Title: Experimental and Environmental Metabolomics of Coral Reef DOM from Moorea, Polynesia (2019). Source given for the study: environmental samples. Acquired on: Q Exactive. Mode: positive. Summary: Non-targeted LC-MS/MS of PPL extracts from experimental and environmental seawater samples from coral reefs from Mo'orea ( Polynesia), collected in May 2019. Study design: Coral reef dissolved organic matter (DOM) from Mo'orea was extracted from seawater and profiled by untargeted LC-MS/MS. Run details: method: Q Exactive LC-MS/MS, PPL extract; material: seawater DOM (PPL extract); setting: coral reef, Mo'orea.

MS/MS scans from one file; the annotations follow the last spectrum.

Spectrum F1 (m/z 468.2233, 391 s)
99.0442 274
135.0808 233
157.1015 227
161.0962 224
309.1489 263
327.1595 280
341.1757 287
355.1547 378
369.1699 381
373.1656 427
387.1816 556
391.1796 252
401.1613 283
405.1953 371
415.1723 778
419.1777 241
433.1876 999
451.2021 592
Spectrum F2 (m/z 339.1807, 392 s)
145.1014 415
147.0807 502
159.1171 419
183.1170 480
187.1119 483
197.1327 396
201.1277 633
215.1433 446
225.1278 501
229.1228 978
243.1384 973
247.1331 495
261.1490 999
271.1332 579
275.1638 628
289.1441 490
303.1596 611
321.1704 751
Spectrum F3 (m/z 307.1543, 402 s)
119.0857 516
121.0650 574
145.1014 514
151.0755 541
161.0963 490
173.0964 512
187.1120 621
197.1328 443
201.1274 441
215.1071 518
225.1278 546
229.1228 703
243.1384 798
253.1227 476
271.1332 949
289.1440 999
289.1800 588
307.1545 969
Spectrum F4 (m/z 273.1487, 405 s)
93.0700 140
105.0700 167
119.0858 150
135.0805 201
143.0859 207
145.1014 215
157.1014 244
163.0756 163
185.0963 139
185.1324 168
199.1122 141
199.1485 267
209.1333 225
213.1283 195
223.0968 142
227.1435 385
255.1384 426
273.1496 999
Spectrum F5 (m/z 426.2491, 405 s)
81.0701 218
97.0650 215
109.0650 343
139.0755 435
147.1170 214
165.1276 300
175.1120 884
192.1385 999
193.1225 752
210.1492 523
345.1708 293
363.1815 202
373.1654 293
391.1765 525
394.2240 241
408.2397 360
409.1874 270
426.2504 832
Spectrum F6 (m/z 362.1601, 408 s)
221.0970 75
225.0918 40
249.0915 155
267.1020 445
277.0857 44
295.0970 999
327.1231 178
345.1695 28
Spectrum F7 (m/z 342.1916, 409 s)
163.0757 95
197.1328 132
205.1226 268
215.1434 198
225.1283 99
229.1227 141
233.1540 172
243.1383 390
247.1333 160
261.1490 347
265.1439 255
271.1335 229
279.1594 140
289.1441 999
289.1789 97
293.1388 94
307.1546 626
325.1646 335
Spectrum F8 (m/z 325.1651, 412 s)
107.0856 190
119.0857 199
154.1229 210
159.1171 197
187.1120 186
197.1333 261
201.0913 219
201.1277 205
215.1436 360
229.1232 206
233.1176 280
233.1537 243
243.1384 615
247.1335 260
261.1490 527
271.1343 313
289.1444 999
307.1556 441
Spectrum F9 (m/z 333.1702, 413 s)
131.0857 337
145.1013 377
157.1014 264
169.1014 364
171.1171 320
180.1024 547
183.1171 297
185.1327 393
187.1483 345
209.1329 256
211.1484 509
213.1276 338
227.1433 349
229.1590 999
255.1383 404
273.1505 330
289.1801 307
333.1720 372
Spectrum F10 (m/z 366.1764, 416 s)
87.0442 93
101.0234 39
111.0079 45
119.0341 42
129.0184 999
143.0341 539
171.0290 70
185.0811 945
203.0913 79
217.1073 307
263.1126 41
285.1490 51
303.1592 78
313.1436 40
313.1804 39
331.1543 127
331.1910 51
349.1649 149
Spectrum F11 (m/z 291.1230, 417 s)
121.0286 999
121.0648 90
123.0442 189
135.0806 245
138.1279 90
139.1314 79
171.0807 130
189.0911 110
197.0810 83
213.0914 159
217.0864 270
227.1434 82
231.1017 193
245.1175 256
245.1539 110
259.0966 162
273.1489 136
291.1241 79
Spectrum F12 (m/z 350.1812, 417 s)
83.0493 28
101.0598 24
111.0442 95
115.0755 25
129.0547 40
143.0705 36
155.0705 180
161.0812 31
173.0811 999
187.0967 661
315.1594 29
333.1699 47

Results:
F1 (468.2233): Ion C23H34NO9+, likely [M+NH4]+ of C23H30O9; structure open. Estimated probability 0.94.
Peak assignments: m/z 433.1876 C23H29O8+ (loss of H2O + NH3); m/z 401.1613 C22H25O7+ (loss of CH9NO2); m/z 387.1816 C22H27O6+ (loss of CH7NO3); m/z 373.1656 C21H25O6+ (loss of C2H9NO3); m/z 369.1699 C22H25O5+ (loss of CH9NO4); m/z 355.1547 C21H23O5+; m/z 341.1757 C21H25O4+; m/z 327.1595 C20H23O4+; m/z 309.1489 C20H21O3+; m/z 161.0962 C11H13O+; m/z 157.1015 C12H13+; m/z 135.0808 C9H11O+; m/z 99.0442 C5H7O2+
F2 (339.1807): Ion formula C18H27O6+; adduct and structure open.
Peak assignments: m/z 321.1704 C18H25O5+ (loss of H2O); m/z 303.1596 C18H23O4+ (loss of 2 H2O); m/z 289.1441 C17H21O4+ (loss of CH6O2); m/z 275.1638 C17H23O3+ (loss of CH2O2 + H2O); m/z 271.1332 C17H19O3+ (loss of CH8O3); m/z 261.1490 C16H21O3+ (loss of C2H6O3); m/z 247.1331 C15H19O3+ (loss of C3H8O3); m/z 243.1384 C16H19O2+ (loss of C2H8O4); m/z 229.1228 C15H17O2+; m/z 225.1278 C16H17O+; m/z 215.1433 C15H19O+; m/z 201.1277 C14H17O+; m/z 197.1327 C15H17+; m/z 187.1119 C13H15O+; m/z 183.1170 C14H15+; m/z 159.1171 C12H15+; m/z 147.0807 C10H11O+; m/z 145.1014 C11H13+
F3 (307.1543): Ion formula C17H23O5+; adduct and structure open.
Peak assignments: m/z 307.1545 C17H23O5+ precursor; m/z 289.1440 C17H21O4+ (loss of H2O); m/z 271.1332 C17H19O3+ (loss of 2 H2O); m/z 253.1227 C17H17O2+ (loss of 3 H2O); m/z 243.1384 C16H19O2+ (loss of CH2O2 + H2O); m/z 229.1228 C15H17O2+ (loss of C2H6O3); m/z 225.1278 C16H17O+ (loss of CH6O4); m/z 215.1071 C14H15O2+ (loss of C3H8O3); m/z 201.1274 C14H17O+; m/z 197.1328 C15H17+; m/z 187.1120 C13H15O+; m/z 173.0964 C12H13O+; m/z 161.0963 C11H13O+; m/z 151.0755 C9H11O2+; m/z 145.1014 C11H13+; m/z 121.0650 C8H9O+; m/z 119.0857 C9H11+
F4 (273.1487): Ion formula C17H21O3+; adduct and structure open.
Peak assignments: m/z 273.1496 C17H21O3+ precursor; m/z 255.1384 C17H19O2+ (loss of H2O); m/z 227.1435 C16H19O+ (loss of CH2O2); m/z 213.1283 C15H17O+ (loss of C2H4O2); m/z 209.1333 C16H17+ (loss of CH2O2 + H2O); m/z 199.1485 C15H19+ (loss of C2H2O3); m/z 199.1122 C14H15O+ (loss of C3H6O2); m/z 185.1324 C14H17+ (loss of C3H4O3); m/z 185.0963 C13H13O+ (loss of C4H8O2); m/z 163.0756 C10H11O2+; m/z 157.1014 C12H13+; m/z 145.1014 C11H13+; m/z 143.0859 C11H11+; m/z 135.0805 C9H11O+; m/z 119.0858 C9H11+; m/z 105.0700 C8H9+; m/z 93.0700 C7H9+
F5 (426.2491): Ion formula C22H36NO7+; adduct and structure open. Estimated probability 0.99.
Peak assignments: m/z 426.2504 C22H36NO7+ precursor; m/z 408.2397 C22H34NO6+ (loss of H2O); m/z 394.2240 C21H32NO6+ (loss of CH4O); m/z 363.1815 C20H27O6+ (loss of C2H9NO); m/z 345.1708 C20H25O5+ (loss of C2H11NO2); m/z 210.1492 C12H20NO2+; m/z 193.1225 C12H17O2+; m/z 192.1385 C12H18NO+; m/z 175.1120 C12H15O+; m/z 165.1276 C11H17O+; m/z 147.1170 C11H15+; m/z 139.0755 C8H11O2+; m/z 109.0650 C7H9O+; m/z 97.0650 C6H9O+; m/z 81.0701 C6H9+
F6 (362.1601): Ion formula C19H24NO6+; adduct and structure open. Estimated probability 1.00.
Peak assignments: m/z 327.1231 C19H19O5+ (loss of H2O + NH3); m/z 295.0970 C18H15O4+ (loss of CH9NO2); m/z 277.0857 C18H13O3+ (loss of CH11NO3); m/z 267.1020 C17H15O3+ (loss of C2H9NO3); m/z 249.0915 C17H13O2+; m/z 225.0918 C15H13O2+; m/z 221.0970 C16H13O+
F7 (342.1916): Ion C17H28NO6+, likely [M+NH4]+ of C17H24O6; structure open.
Peak assignments: m/z 325.1646 C17H25O6+ (loss of NH3); m/z 307.1546 C17H23O5+ (loss of H2O + NH3); m/z 293.1388 C16H21O5+ (loss of CH7NO); m/z 289.1441 C17H21O4+ (loss of 2 H2O + NH3); m/z 279.1594 C16H23O4+ (loss of CH5NO2); m/z 271.1335 C17H19O3+ (loss of H9NO3); m/z 265.1439 C15H21O4+ (loss of C2H7NO2); m/z 261.1490 C16H21O3+ (loss of CH7NO3); m/z 247.1333 C15H19O3+ (loss of C2H9NO3); m/z 243.1383 C16H19O2+ (loss of CH9NO4); m/z 233.1540 C15H21O2+; m/z 229.1227 C15H17O2+; m/z 225.1283 C16H17O+; m/z 215.1434 C15H19O+; m/z 205.1226 C13H17O2+; m/z 197.1328 C15H17+; m/z 163.0757 C10H11O2+
F8 (325.1651): Ion formula C17H25O6+; adduct and structure open. Possibly an in-source product of F7.
Peak assignments: m/z 289.1444 C17H21O4+ (loss of 2 H2O); m/z 271.1343 C17H19O3+ (loss of 3 H2O); m/z 261.1490 C16H21O3+ (loss of CH2O2 + H2O); m/z 247.1335 C15H19O3+ (loss of C2H6O3); m/z 243.1384 C16H19O2+ (loss of CH6O4); m/z 233.1537 C15H21O2+ (loss of C2H4O4); m/z 233.1176 C14H17O3+ (loss of C3H8O3); m/z 229.1232 C15H17O2+ (loss of C2H8O4); m/z 215.1436 C15H19O+; m/z 201.1277 C14H17O+; m/z 197.1333 C15H17+; m/z 187.1120 C13H15O+; m/z 159.1171 C12H15+; m/z 119.0857 C9H11+; m/z 107.0856 C8H11+
F9 (333.1702): Ion formula C19H25O5+; adduct and structure open. Estimated probability 1.00.
Peak assignments: m/z 333.1720 C19H25O5+ precursor; m/z 289.1801 C18H25O3+ (loss of CO2); m/z 255.1383 C17H19O2+ (loss of C2H6O3); m/z 229.1590 C16H21O+; m/z 227.1433 C16H19O+; m/z 213.1276 C15H17O+; m/z 211.1484 C16H19+; m/z 209.1329 C16H17+; m/z 187.1483 C14H19+; m/z 185.1327 C14H17+; m/z 183.1171 C14H15+; m/z 171.1171 C13H15+; m/z 169.1014 C13H13+; m/z 157.1014 C12H13+; m/z 145.1013 C11H13+; m/z 131.0857 C10H11+
F10 (366.1764): Ion C15H28NO9+, likely [M+NH4]+ of C15H24O9; structure open.
Peak assignments: m/z 263.1126 C11H19O7+; m/z 217.1073 C10H17O5+; m/z 203.0913 C9H15O5+; m/z 185.0811 C9H13O4+; m/z 171.0290 C7H7O5+; m/z 143.0341 C6H7O4+; m/z 129.0184 C5H5O4+; m/z 119.0341 C4H7O4+; m/z 111.0079 C5H3O3+; m/z 87.0442 C4H7O2+
F11 (291.1230): Ion C16H19O5+, likely [M+H]+ of C16H18O5; structure open.
Peak assignments: m/z 291.1241 C16H19O5+ precursor; m/z 259.0966 C15H15O4+ (loss of CH4O); m/z 245.1175 C15H17O3+ (loss of CH2O2); m/z 231.1017 C14H15O3+ (loss of C2H4O2); m/z 217.0864 C13H13O3+ (loss of C3H6O2); m/z 213.0914 C14H13O2+ (loss of C2H6O3); m/z 197.0810 C10H13O4+ (loss of C6H6O); m/z 189.0911 C12H13O2+; m/z 171.0807 C12H11O+; m/z 135.0806 C9H11O+; m/z 123.0442 C7H7O2+; m/z 121.0648 C8H9O+; m/z 121.0286 C7H5O2+
F12 (350.1812): Ion C15H28NO8+, likely [M+NH4]+ of C15H24O8; structure open. Estimated probability 0.99.
Peak assignments: m/z 187.0967 C9H15O4+; m/z 173.0811 C8H13O4+; m/z 155.0705 C8H11O3+; m/z 111.0442 C6H7O2+
